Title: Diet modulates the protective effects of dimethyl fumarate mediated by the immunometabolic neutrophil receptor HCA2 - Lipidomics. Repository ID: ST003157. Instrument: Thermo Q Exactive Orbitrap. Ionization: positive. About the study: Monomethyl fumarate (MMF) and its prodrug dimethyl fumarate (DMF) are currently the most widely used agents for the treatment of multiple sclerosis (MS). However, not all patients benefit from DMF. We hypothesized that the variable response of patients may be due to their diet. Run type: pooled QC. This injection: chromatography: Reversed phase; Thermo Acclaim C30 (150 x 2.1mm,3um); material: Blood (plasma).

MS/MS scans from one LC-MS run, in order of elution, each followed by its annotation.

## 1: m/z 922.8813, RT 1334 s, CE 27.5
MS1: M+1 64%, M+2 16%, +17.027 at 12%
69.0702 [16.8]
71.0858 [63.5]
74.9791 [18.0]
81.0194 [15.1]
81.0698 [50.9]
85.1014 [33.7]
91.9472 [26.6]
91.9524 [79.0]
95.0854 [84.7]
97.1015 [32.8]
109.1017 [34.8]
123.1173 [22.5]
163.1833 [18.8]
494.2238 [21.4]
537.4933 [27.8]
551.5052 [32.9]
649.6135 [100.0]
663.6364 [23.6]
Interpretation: [M+NH4]+ of TG 55:0, C58H112O6 (rule-based lipid annotation). Only the total of carbons and double bonds is known.
Annotated peaks: 69.0702: C5H9+; 71.0858: C5H11+; 81.0194: CH5O4+; 81.0698: C6H9+; 85.1014: C6H13+; 95.0854: C7H11+; 97.1015: C7H13+; 109.1017: C8H13+; 123.1173: C9H15+; 537.4933: C34H65O4+; 551.5052: C35H67O4+; 649.6135: C42H81O4+

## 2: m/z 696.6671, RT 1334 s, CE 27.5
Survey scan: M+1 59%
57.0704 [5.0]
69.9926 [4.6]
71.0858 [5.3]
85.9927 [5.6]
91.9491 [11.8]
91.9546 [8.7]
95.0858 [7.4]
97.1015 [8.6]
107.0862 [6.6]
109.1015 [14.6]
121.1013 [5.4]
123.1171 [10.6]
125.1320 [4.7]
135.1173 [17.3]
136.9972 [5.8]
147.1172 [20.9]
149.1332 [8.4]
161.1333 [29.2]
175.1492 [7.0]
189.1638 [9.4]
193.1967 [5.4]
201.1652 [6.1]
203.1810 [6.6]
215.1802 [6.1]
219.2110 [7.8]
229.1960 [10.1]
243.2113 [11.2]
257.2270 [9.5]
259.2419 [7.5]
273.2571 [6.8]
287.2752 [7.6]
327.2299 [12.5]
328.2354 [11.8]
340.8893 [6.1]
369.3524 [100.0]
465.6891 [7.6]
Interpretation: cholesteryl ester; CE 20:1; C47H82O2; [M+NH4]+. Double-bond position and branching are not determined.
Annotated peaks: 57.0704: C4H9+; 69.9926: C2NO2+; 71.0858: C5H11+; 95.0858: C7H11+; 97.1015: C7H13+; 107.0862: C8H11+; 109.1015: C8H13+; 121.1013: C9H13+; 123.1171: C9H15+; 125.1320: C9H17+; 135.1173: C10H15+; 147.1172: C11H15+; 149.1332: C11H17+; 161.1333: C12H17+; 175.1492: C13H19+; 189.1638: C14H21+; 193.1967: C14H25+; 201.1652: C15H21+; 203.1810: C15H23+; 215.1802: C16H23+; 219.2110: C16H27+; 229.1960: C17H25+; 243.2113: C18H27+; 257.2270: C19H29+; 259.2419: C19H31+; 273.2571: C20H33+; 287.2752: C21H35+; 369.3524: C27H45+

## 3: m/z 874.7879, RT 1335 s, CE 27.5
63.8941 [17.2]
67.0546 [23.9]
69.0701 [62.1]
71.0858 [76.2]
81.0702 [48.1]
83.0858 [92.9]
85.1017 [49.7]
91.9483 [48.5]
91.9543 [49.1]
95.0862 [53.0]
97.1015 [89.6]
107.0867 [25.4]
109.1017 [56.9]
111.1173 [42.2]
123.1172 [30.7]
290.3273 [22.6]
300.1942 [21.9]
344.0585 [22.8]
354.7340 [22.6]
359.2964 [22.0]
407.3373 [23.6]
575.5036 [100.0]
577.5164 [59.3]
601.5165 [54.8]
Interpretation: C55H104NO6+; most likely C55H100O6 as [M+NH4]+. No structure assigned. Likely class: Glycerolipids. Confidence 0.95.
Annotated peaks: 67.0546: C5H7+; 69.0701: C5H9+; 71.0858: C5H11+; 81.0702: C6H9+; 83.0858: C6H11+; 85.1017: C6H13+; 95.0862: C7H11+; 97.1015: C7H13+; 107.0867: C8H11+; 109.1017: C8H13+; 111.1173: C8H15+; 123.1172: C9H15+; 359.2964: C24H39O2+; 407.3373: C22H47O6+; 575.5036: C37H67O4+; 577.5164: C37H69O4+; 601.5165: C39H69O4+

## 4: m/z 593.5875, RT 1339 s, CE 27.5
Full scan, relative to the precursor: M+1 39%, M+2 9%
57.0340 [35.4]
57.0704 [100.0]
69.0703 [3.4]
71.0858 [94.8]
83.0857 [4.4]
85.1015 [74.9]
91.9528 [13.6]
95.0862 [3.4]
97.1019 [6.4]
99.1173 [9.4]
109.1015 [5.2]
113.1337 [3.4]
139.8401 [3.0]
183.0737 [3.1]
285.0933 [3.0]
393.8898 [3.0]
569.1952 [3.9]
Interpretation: Formula C39H76O3 ([M+H]+), rings plus double bonds: 2. No structure assigned.
Annotated peaks: 57.0340: C3H5O+; 57.0704: C4H9+; 71.0858: C5H11+; 83.0857: C6H11+; 85.1015: C6H13+; 97.1019: C7H13+; 99.1173: C7H15+; 109.1015: C8H13+

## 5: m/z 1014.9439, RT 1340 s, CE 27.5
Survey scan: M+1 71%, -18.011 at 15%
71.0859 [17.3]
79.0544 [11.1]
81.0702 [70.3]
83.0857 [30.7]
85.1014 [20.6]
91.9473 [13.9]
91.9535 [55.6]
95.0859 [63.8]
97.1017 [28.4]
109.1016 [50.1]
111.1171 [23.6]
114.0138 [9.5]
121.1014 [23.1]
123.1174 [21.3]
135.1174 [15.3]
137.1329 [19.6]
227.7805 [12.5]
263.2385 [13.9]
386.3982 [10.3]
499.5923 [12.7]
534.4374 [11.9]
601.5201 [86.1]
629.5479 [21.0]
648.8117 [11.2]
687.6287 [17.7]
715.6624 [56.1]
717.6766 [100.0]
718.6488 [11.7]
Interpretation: Level 3: TG 62:3 | C65H120O6 | [M+NH4]+. Only the total of carbons and double bonds is known.
Annotated peaks: 71.0859: C5H11+; 79.0544: C6H7+; 81.0702: C6H9+; 83.0857: C6H11+; 85.1014: C6H13+; 95.0859: C7H11+; 97.1017: C7H13+; 109.1016: C8H13+; 111.1171: C8H15+; 121.1014: C9H13+; 123.1174: C9H15+; 135.1174: C10H15+; 137.1329: C10H17+; 263.2385: C18H31O+; 386.3982: C24H52NO2+; 601.5201: C39H69O4+; 629.5479: C41H73O4+; 687.6287: C45H83O4+; 715.6624: C47H87O4+; 717.6766: C47H89O4+

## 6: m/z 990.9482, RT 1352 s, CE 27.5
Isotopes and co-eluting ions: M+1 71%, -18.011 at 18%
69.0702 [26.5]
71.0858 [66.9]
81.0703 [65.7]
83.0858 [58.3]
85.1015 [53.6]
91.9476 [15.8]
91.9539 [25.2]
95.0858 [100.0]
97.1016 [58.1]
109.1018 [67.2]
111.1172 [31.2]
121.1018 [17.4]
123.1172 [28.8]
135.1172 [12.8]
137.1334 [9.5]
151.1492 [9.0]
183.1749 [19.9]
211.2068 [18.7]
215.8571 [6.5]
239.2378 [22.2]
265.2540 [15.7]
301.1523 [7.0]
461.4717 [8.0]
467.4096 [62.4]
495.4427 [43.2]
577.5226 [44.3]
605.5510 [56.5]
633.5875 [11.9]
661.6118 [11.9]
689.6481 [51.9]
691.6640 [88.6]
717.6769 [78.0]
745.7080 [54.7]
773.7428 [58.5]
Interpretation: Best ion formula, uncertain: C63H124NO6+.
Annotated peaks: 69.0702: C5H9+; 71.0858: C5H11+; 81.0703: C6H9+; 83.0858: C6H11+; 85.1015: C6H13+; 95.0858: C7H11+; 97.1016: C7H13+; 109.1018: C8H13+; 111.1172: C8H15+; 121.1018: C9H13+; 123.1172: C9H15+; 135.1172: C10H15+; 137.1334: C10H17+; 151.1492: C11H19+; 183.1749: C12H23O+; 211.2068: C14H27O+; 239.2378: C16H31O+; 265.2540: C18H33O+; 461.4717: C32H61O+; 467.4096: C29H55O4+; 495.4427: C31H59O4+; 577.5226: C37H69O4+; 605.5510: C39H73O4+; 633.5875: C41H77O4+; 661.6118: C43H81O4+; 689.6481: C45H85O4+; 691.6640: C45H87O4+; 717.6769: C47H89O4+; 745.7080: C49H93O4+; 773.7428: C51H97O4+
